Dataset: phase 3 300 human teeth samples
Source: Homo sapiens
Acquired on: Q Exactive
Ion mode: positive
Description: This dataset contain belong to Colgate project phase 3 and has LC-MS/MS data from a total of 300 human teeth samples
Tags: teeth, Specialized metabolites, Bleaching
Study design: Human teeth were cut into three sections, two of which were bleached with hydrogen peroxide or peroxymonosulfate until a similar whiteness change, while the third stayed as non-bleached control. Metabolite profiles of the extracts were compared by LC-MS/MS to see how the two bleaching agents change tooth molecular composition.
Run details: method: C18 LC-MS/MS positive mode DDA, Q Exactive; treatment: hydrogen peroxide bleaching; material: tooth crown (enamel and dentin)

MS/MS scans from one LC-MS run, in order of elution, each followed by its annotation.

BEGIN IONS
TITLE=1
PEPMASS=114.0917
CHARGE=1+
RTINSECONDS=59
114.0917 100 precursor
97.0653 1
73.0845 2
72.0812 29 C4H10N+ (loss of C2H2O)
72.0448 1
70.0656 2 C4H8N+ (loss of C2H4O)
69.0704 1
69.0339 1
58.0293 2 C2H4NO+ (loss of C4H8)
55.0548 1
END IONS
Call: Composition C6H12NO+; not identified further.

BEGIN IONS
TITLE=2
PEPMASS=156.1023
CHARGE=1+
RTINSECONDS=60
156.1020 98 precursor
138.0918 48 C8H12NO+ (loss of H2O)
134.1066 5
128.1186 16
128.0710 6 C6H10NO2+ (loss of C2H4)
125.0714 15
124.0759 17 C7H10NO+ (loss of CH4O)
114.0917 21 C6H12NO+ (loss of C2H2O)
114.0554 7 C5H8NO2+ (loss of C3H6)
112.0756 6 C6H10NO+ (loss of C2H4O)
110.0603 13 C6H8NO+ (loss of C2H6O)
98.0602 13 C5H8NO+ (loss of C3H6O)
97.0650 12 C6H9O+ (loss of C2H5NO)
88.9280 5
88.0760 6 C4H10NO+ (loss of C4H4O)
86.0966 100 C5H12N+ (loss of C3H2O2)
84.0811 5 C5H10N+ (loss of C3H4O2)
82.0655 8 C5H8N+ (loss of C3H6O2)
72.0813 11 C4H10N+ (loss of C4H4O2)
70.0656 10 C4H8N+ (loss of C4H6O2)
69.0703 6 C5H9+ (loss of C3H5NO2)
69.0340 5 C4H5O+ (loss of C4H9NO)
57.0339 4 C3H5O+ (loss of C5H9NO)
52.0645 5
END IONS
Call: Composition C8H14NO2+; not identified further.

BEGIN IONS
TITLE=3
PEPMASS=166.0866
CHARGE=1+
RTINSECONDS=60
151.1120 2
151.0760 4
150.0919 10
150.0555 27 C8H8NO2+ (loss of CH4)
145.0102 6
141.1025 11
140.1075 7
140.0710 4
135.0558 11
127.0757 2
126.0554 36 C6H8NO2+ (loss of C3H4)
125.1074 3
125.0714 8
124.0762 10 C7H10NO+ (loss of C2H2O)
123.0808 15 C8H11O+ (loss of HNCO)
122.0606 33 C7H8NO+ (loss of C2H4O)
112.0762 3
111.0444 10 C6H7O2+ (loss of C3H5N)
110.0599 3
109.0651 32 C7H9O+ (loss of C2H3NO)
108.0529 13
108.0447 18 C6H6NO+ (loss of C3H6O)
107.0497 2
102.9709 2
100.0757 6 C5H10NO+ (loss of C4H2O)
98.0600 4
96.0443 4
94.0653 9 C6H8N+ (loss of C3H4O2)
94.0286 3
84.9599 29
84.0448 3
81.0702 13 C6H9+ (loss of C3H3NO2)
81.0337 4
80.0497 7 C5H6N+ (loss of C4H6O2)
70.0655 100 C4H8N+ (loss of C5H4O2)
69.0337 2
END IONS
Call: Composition C9H12NO2+; not identified further.

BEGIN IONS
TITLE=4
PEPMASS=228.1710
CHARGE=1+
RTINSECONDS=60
213.1029 6
211.1464 4
185.1284 7 C9H17N2O2+ (loss of C2H5N)
184.1170 6
183.1130 13 C9H15N2O2+ (loss of C2H7N)
156.1025 7 C8H14NO2+ (loss of C3H8N2)
155.0714 4
154.0862 4 C8H12NO2+ (loss of C3H10N2)
149.9595 3
142.0866 10 C7H12NO2+ (loss of C4H10N2)
128.1073 40 C7H14NO+
128.0707 6 C6H10NO2+
127.0858 4
121.0767 3
118.0867 11 C5H12NO2+
117.0748 4
116.0913 4
116.0710 33 C5H10NO2+
115.0876 4
114.0917 7 C6H12NO+
107.0856 3
100.0758 4 C5H10NO+
100.0397 4 C4H6NO2+
98.0601 7 C5H8NO+
90.0554 3
89.0711 10 C3H9N2O+
88.0759 4
87.0998 5
86.0966 100 C5H12N+
86.0603 8 C4H8NO+
84.0447 12 C4H6NO+
81.8833 3
75.0554 3
72.0812 60 C4H10N+
70.0655 22 C4H8N+
END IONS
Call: Ion C11H22N3O2+, likely [M+H]+ of C11H21N3O2; structure open.

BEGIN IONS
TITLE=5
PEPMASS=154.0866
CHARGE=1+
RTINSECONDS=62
154.0865 100 precursor
136.0762 25 C8H10NO+ (loss of H2O)
126.0920 23 C7H12NO+ (loss of CO)
112.0759 21 C6H10NO+ (loss of C2H2O)
111.0918 12
111.0805 9 C7H11O+ (loss of HNCO)
110.0608 8 C6H8NO+ (loss of C2H4O)
108.0805 8 C7H10N+ (loss of CH2O2)
100.0758 18 C5H10NO+ (loss of C3H2O)
99.0918 43
94.0653 7 C6H8N+ (loss of C2H4O2)
94.0288 7 C5H4NO+ (loss of C3H8O)
84.0810 85 C5H10N+ (loss of C3H2O2)
82.0653 10 C5H8N+ (loss of C3H4O2)
81.0703 7 C6H9+ (loss of C2H3NO2)
72.0813 7 C4H10N+ (loss of C4H2O2)
70.0655 31 C4H8N+ (loss of C4H4O2)
67.0546 6 C5H7+ (loss of C3H5NO2)
66.8948 5
59.0737 7
58.0656 5 C3H8N+ (loss of C5H4O2)
56.0500 5 C3H6N+ (loss of C5H6O2)
55.0185 11 C3H3O+ (loss of C5H9NO)
END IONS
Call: Composition C8H12NO2+; not identified further.
